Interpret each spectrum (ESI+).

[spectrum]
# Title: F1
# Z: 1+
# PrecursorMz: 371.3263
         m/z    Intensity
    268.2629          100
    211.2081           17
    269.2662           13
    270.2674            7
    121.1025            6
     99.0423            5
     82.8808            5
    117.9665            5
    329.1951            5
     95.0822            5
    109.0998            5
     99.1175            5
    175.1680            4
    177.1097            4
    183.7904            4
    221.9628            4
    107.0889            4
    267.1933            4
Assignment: Ion formula C21H43N2O3+; adduct and structure open. RT = 6.1 min.
Peak assignments: m/z 268.2629 C17H34NO+ | m/z 99.1175 C7H15+

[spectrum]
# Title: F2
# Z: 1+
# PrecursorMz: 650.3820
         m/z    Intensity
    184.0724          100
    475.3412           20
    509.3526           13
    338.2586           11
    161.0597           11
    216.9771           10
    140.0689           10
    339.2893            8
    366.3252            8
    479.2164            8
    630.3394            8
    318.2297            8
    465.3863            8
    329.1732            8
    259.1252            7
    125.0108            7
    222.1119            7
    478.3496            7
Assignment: Precursor ion composition C35H57NO8P+; no structure assigned. RT = 6.9 min.
Peak assignments: m/z 479.2164 C25H36O7P+ | m/z 475.3412 C29H47O5+ | m/z 339.2893 C21H39O3+ | m/z 222.1119 C12H16NO3+ | m/z 216.9771 C6H4NO6P+• | m/z 161.0597 C10H9O2+

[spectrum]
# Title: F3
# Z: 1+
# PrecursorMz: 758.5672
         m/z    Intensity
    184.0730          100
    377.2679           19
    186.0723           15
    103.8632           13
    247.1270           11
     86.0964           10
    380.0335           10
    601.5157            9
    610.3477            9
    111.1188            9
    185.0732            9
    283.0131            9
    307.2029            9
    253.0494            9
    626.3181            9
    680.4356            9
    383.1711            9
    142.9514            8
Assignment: Level 3: PC 34:2 | C42H80NO8P | [M+H]+. RT = 8.1 min.
Peak assignments: m/z 601.5157 C39H69O4+ | m/z 377.2679 C23H37O4+ | m/z 307.2029 C15H32O4P+ | m/z 86.0964 C5H12N+

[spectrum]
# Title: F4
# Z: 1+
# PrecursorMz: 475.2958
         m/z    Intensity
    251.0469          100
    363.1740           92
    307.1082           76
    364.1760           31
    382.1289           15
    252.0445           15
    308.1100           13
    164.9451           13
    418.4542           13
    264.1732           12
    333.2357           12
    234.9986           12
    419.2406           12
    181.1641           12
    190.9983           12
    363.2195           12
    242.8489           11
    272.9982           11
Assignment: Ion formula C28H44O4P+; adduct and structure open. RT = 8.7 min.
Possible structures for C28H43O4P [M+H]+ (probability): 20% bis(4-tert-butylphenyl) 2-ethylhexyl phosphate, CCCCC(CC)COP(=O)(Oc1ccc(C(C)(C)C)cc1)Oc1ccc(C(C)(C)C)cc1 | 17% CC(C)(C)CC(C)(C)c1ccc(OP(=O)(O)Oc2ccc(C(C)(C)CC(C)(C)C)cc2)cc1 | 5% bis(2,4-ditert-butylphenyl) hydrogen phosphate, CC(C)(C)c1ccc(OP(=O)(O)Oc2ccc(C(C)(C)C)cc2C(C)(C)C)c(C(C)(C)C)c1 | 3% bis(4-octylphenyl) hydrogen phosphate, CCCCCCCCc1ccc(OP(=O)(O)Oc2ccc(CCCCCCCC)cc2)cc1 | 55% none of these
Peak assignments: m/z 363.1740 C20H28O4P+ | m/z 307.1082 C16H20O4P+ | m/z 251.0469 C12H12O4P+

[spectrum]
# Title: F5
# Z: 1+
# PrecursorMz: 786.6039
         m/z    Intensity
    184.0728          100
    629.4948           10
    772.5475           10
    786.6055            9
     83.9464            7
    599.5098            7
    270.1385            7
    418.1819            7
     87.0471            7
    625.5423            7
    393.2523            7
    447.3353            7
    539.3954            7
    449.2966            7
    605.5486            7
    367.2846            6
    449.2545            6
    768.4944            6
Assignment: Lipid: PC 36:2 (C44H84NO8P, [M+H]+). Sum composition; the individual chains are not resolved. RT = 8.8 min.
Peak assignments: m/z 786.6055 precursor | m/z 605.5486 C39H73O4+ | m/z 367.2846 C22H39O4+

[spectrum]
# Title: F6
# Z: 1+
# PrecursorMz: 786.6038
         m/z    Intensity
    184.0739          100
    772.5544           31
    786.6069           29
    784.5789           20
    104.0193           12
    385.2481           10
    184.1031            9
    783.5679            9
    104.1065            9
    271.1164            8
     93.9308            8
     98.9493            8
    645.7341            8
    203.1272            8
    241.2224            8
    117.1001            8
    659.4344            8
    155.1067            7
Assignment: [M+H]+ of PC 36:2, C44H84NO8P (rule-based lipid annotation). RT = 8.9 min.
Peak assignments: m/z 786.6069 precursor | m/z 385.2481 C21H38O4P+ | m/z 203.1272 C10H19O4+ | m/z 155.1067 C9H15O2+ | m/z 104.1065 C5H14NO+

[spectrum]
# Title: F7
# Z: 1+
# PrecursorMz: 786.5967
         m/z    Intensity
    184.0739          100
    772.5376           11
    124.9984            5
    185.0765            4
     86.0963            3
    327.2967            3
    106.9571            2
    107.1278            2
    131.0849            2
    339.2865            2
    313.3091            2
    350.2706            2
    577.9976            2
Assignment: phosphatidylcholine; PC 36:2; C44H84NO8P; [M+H]+. RT = 9.0 min

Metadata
Sample origin: Mus musculus
MS platform: maXis
Health: healthy
Sex: female
Extract: ethanol-water (9:1)
Genotype: specific pathogen free
Method: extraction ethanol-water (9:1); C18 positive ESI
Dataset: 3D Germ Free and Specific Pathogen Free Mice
